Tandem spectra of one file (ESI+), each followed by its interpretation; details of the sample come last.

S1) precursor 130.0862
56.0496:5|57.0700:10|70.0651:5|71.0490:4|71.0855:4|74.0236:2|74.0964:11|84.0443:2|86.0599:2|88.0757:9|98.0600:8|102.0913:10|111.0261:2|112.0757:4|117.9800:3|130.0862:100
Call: The ion is C6H12NO2+. Observed at 14.0 min.
Annotated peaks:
130.0862: precursor
112.0757: C6H10NO+
102.0913: C5H12NO+
98.0600: C5H8NO+
88.0757: C4H10NO+
86.0599: C4H8NO+
84.0443: C4H6NO+
74.0964: C4H12N+
74.0236: C2H4NO2+
71.0855: C5H11+
71.0490: C4H7O+
70.0651: C4H8N+
57.0700: C4H9+
56.0496: C3H6N+

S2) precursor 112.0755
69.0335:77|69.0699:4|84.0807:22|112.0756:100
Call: The ion is C6H10NO+. Likely class: Pyrrolidines. Observed at 13.8 min.
Annotated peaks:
112.0756: precursor
84.0807: C5H10N+
69.0699: C5H9+
69.0335: C4H5O+

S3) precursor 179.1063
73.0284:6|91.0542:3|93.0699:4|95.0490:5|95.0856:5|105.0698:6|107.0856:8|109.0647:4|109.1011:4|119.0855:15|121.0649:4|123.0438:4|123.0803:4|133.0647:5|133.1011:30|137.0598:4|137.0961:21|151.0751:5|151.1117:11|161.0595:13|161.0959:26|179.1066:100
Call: The ion is C11H15O2+. Observed at 13.9 min.
Annotated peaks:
179.1066: precursor
161.0959: C11H13O+
151.1117: C10H15O+
151.0751: C9H11O2+
137.0961: C9H13O+
137.0598: C8H9O2+
133.1011: C10H13+
133.0647: C9H9O+
123.0803: C8H11O+
123.0438: C7H7O2+
121.0649: C8H9O+
119.0855: C9H11+
109.1011: C8H13+
109.0647: C7H9O+
107.0856: C8H11+
105.0698: C8H9+
95.0856: C7H11+
95.0490: C6H7O+
93.0699: C7H9+
91.0542: C7H7+
73.0284: C3H5O2+

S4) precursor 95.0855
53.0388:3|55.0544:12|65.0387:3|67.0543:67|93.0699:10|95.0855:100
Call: The ion is C7H11+. Possibly formed in the source. Observed at 13.9 min.
Annotated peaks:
95.0855: precursor
67.0543: C5H7+
65.0387: C5H5+
55.0544: C4H7+
53.0388: C4H5+

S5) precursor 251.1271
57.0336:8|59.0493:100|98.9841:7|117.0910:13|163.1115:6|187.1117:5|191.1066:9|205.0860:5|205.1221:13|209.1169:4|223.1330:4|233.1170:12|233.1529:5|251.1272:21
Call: C14H19O4+; most likely C14H18O4 as [M+H]+. No structure assigned. Observed at 13.9 min.
Annotated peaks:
251.1272: precursor
233.1170: C14H17O3+
223.1330: C13H19O3+
209.1169: C12H17O3+
205.1221: C13H17O2+
205.0860: C12H13O3+
191.1066: C12H15O2+
187.1117: C13H15O+
163.1115: C11H15O+
117.0910: C6H13O2+
59.0493: C3H7O+
57.0336: C3H5O+

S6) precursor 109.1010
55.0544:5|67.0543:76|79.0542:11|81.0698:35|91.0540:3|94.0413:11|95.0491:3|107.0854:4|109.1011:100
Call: The ion is C8H13+. Observed at 14.1 min.
Annotated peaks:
109.1011: precursor
81.0698: C6H9+
79.0542: C6H7+
67.0543: C5H7+
55.0544: C4H7+

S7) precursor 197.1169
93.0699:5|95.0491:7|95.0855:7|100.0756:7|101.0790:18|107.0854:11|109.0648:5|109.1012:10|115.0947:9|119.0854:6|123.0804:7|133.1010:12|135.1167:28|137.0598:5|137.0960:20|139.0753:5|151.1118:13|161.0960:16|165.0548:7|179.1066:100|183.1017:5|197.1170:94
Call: Tentative: Loliolide (C11H16O3, [M+H]+), CC1(C)CC(O)CC2(C)OC(=O)C=C12, or a close isomer. Observed at 13.9 min.
Annotated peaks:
197.1170: precursor
179.1066: C11H15O2+
161.0960: C11H13O+
151.1118: C10H15O+
137.0960: C9H13O+
137.0598: C8H9O2+
135.1167: C10H15+
133.1010: C10H13+
123.0804: C8H11O+
119.0854: C9H11+
109.1012: C8H13+
109.0648: C7H9O+
107.0854: C8H11+
95.0855: C7H11+
95.0491: C6H7O+
93.0699: C7H9+

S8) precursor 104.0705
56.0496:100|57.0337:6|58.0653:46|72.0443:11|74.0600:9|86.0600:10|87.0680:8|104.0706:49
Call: The ion is C4H10NO2+. Observed at 13.9 min.
Annotated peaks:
104.0706: precursor
86.0600: C4H8NO+
74.0600: C3H8NO+
72.0443: C3H6NO+
58.0653: C3H8N+
57.0337: C3H5O+
56.0496: C3H6N+

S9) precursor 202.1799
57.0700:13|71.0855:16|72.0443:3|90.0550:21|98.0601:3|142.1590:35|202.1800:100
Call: C11H24NO2+; most likely C11H23NO2 as [M+H]+. No structure assigned. Likely class: Carboxylic acids and derivatives. Observed at 13.9 min.
Annotated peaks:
202.1800: precursor
142.1590: C9H20N+
98.0601: C5H8NO+
90.0550: C3H8NO2+
72.0443: C3H6NO+
71.0855: C5H11+
57.0700: C4H9+

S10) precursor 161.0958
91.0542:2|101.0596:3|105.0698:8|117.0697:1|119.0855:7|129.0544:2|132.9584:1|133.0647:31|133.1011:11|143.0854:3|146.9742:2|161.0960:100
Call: The ion is C11H13O+. Observed at 14.0 min.
Annotated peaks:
161.0960: precursor
143.0854: C11H11+
133.1011: C10H13+
133.0647: C9H9O+
119.0855: C9H11+
117.0697: C9H9+
105.0698: C8H9+
91.0542: C7H7+

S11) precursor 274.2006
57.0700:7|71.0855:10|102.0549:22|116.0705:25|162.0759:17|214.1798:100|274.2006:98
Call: The ion is C14H28NO4+. Likely class: Carboxylic acids and derivatives. Observed at 14.0 min.
Annotated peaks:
274.2006: precursor
214.1798: C12H24NO2+
162.0759: C6H12NO4+
116.0705: C5H10NO2+
102.0549: C4H8NO2+
71.0855: C5H11+
57.0700: C4H9+

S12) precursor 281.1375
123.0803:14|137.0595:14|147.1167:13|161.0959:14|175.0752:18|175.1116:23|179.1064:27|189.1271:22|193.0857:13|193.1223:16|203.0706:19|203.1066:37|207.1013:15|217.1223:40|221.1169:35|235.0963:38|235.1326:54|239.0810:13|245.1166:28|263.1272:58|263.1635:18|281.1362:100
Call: Not annotated. Observed at 13.8 min.

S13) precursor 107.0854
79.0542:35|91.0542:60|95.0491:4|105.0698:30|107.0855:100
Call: The ion is C8H11+. Observed at 13.9 min.
Annotated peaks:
107.0855: precursor
91.0542: C7H7+
79.0542: C6H7+
Possible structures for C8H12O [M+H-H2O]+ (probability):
2,5-dimethylcyclohexa-2,4-dien-1-ol, CC1=CC=C(C)C(O)C1: 0.07
1,5-dimethylcyclohexa-2,4-dien-1-ol, CC1=CC=CC(C)(O)C1: 0.06
1,4-dimethylcyclohexa-2,4-dien-1-ol, CC1=CCC(C)(O)C=C1: 0.05
something else: 0.82

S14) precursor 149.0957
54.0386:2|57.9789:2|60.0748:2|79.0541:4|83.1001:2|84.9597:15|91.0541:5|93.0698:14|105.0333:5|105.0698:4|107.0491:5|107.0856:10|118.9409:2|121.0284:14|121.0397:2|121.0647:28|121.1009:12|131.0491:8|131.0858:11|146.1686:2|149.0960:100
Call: The ion is C10H13O+. Observed at 13.9 min.
Annotated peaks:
149.0960: precursor
131.0858: C10H11+
121.1009: C9H13+
121.0647: C8H9O+
107.0856: C8H11+
107.0491: C7H7O+
105.0698: C8H9+
105.0333: C7H5O+
93.0698: C7H9+
91.0541: C7H7+
79.0541: C6H7+

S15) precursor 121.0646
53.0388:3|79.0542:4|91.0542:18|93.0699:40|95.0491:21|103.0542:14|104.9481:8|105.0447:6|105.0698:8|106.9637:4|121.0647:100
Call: The ion is C8H9O+. Observed at 13.8 min.
Annotated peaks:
121.0647: precursor
103.0542: C8H7+
95.0491: C6H7O+
93.0699: C7H9+
91.0542: C7H7+
79.0542: C6H7+
53.0388: C4H5+

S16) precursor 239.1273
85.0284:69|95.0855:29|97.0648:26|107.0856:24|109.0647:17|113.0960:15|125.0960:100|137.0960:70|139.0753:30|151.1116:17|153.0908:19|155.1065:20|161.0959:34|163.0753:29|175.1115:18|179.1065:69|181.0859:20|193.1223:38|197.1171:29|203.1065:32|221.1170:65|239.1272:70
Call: C13H19O4+; most likely C13H18O4 as [M+H]+. No structure assigned. Observed at 13.9 min.
Annotated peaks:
239.1272: precursor
221.1170: C13H17O3+
203.1065: C13H15O2+
197.1171: C11H17O3+
193.1223: C12H17O2+
181.0859: C10H13O3+
179.1065: C11H15O2+
175.1115: C12H15O+
163.0753: C10H11O2+
161.0959: C11H13O+
155.1065: C9H15O2+
153.0908: C9H13O2+
151.1116: C10H15O+
139.0753: C8H11O2+
137.0960: C9H13O+
125.0960: C8H13O+
113.0960: C7H13O+
109.0647: C7H9O+
107.0856: C8H11+
97.0648: C6H9O+
95.0855: C7H11+
85.0284: C4H5O2+

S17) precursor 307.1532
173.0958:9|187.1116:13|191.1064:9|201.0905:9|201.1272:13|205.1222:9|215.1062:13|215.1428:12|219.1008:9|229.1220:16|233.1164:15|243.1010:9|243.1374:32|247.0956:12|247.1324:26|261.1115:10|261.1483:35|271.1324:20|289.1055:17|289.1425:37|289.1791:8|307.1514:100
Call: Unassigned. Observed at 14.0 min.

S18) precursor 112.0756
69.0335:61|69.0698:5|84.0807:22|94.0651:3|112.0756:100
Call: The ion is C6H10NO+. Observed at 14.0 min.
Annotated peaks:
112.0756: precursor
94.0651: C6H8N+
84.0807: C5H10N+
69.0698: C5H9+
69.0335: C4H5O+

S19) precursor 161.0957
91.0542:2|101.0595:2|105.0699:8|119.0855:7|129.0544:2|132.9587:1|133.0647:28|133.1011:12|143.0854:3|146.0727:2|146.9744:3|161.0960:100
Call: The ion is C11H13O+. Observed at 13.8 min.
Annotated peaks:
161.0960: precursor
143.0854: C11H11+
133.1011: C10H13+
133.0647: C9H9O+
119.0855: C9H11+
105.0699: C8H9+
91.0542: C7H7+

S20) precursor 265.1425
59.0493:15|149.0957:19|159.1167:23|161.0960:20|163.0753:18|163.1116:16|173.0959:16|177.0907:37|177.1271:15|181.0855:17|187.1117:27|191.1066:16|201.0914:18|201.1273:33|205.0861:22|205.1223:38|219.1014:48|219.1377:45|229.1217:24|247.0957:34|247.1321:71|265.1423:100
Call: The ion is C15H21O4+. Observed at 13.8 min.
Annotated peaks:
265.1423: precursor
247.1321: C15H19O3+
229.1217: C15H17O2+
219.1377: C14H19O2+
219.1014: C13H15O3+
205.1223: C13H17O2+
205.0861: C12H13O3+
201.1273: C14H17O+
201.0914: C13H13O2+
191.1066: C12H15O2+
187.1117: C13H15O+
181.0855: C10H13O3+
177.1271: C12H17O+
177.0907: C11H13O2+
173.0959: C12H13O+
163.1116: C11H15O+
163.0753: C10H11O2+
161.0960: C11H13O+
159.1167: C12H15+
149.0957: C10H13O+
59.0493: C3H7O+

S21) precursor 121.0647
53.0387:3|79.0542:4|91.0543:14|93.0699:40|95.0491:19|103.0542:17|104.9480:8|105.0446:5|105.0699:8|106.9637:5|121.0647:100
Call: The ion is C8H9O+. Observed at 14.0 min.
Annotated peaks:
121.0647: precursor
103.0542: C8H7+
95.0491: C6H7O+
93.0699: C7H9+
91.0543: C7H7+
79.0542: C6H7+
53.0387: C4H5+

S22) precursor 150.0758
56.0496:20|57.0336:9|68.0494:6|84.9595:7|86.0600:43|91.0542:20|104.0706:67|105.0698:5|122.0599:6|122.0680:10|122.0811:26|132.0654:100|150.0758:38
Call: C5H12NO4+; most likely C5H11NO4 as [M+H]+. No structure assigned. Observed at 13.8 min.
Annotated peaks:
150.0758: precursor
132.0654: C5H10NO3+
122.0811: C4H12NO3+
104.0706: C4H10NO2+
86.0600: C4H8NO+
68.0494: C4H6N+
57.0336: C3H5O+
56.0496: C3H6N+
Possible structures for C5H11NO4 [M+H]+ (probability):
N-[1,3-dihydroxy-2-(hydroxymethyl)propan-2-yl]formamide, O=CNC(CO)(CO)CO: 0.48
N-(2,3,4-trihydroxybutyl)formamide, O=CNCC(O)C(O)CO: 0.10
something else: 0.42

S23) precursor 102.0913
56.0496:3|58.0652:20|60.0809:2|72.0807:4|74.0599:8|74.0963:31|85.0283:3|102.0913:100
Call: The ion is C5H12NO+. Observed at 14.0 min.
Annotated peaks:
102.0913: precursor
74.0963: C4H12N+
74.0599: C3H8NO+
72.0807: C4H10N+
60.0809: C3H10N+
58.0652: C3H8N+
56.0496: C3H6N+

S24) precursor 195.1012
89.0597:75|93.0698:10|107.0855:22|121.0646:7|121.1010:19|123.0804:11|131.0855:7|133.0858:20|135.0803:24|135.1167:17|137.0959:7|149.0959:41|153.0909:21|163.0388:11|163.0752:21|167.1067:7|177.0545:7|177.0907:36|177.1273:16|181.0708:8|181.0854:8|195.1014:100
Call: The ion is C11H15O3+. Observed at 13.9 min.
Annotated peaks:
195.1014: precursor
181.0854: C10H13O3+
177.0907: C11H13O2+
167.1067: C10H15O2+
163.0752: C10H11O2+
153.0909: C9H13O2+
149.0959: C10H13O+
137.0959: C9H13O+
135.0803: C9H11O+
131.0855: C10H11+
123.0804: C8H11O+
121.1010: C9H13+
121.0646: C8H9O+
107.0855: C8H11+
93.0698: C7H9+

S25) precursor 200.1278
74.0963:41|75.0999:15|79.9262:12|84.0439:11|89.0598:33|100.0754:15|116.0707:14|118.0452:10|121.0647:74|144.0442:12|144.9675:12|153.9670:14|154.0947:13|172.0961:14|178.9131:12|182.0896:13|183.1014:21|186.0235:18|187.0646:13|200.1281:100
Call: The ion is C10H18NO3+. Likely class: Phenol ethers. Observed at 13.9 min.
Annotated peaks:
200.1281: precursor
183.1014: C10H15O3+
172.0961: C8H14NO3+
121.0647: C8H9O+
89.0598: C4H9O2+

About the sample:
Mass spectrometer: Q Exactive HF
Preparation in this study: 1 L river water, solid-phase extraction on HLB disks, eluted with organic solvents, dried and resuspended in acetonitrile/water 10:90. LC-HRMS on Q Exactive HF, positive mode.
Run details: setting: river, Luxembourg monitoring; method: LC-HRMS Q Exactive HF, positive mode; extract: solid-phase extraction (HLB disk), acetonitrile/water 10:90; material: river surface water
Title: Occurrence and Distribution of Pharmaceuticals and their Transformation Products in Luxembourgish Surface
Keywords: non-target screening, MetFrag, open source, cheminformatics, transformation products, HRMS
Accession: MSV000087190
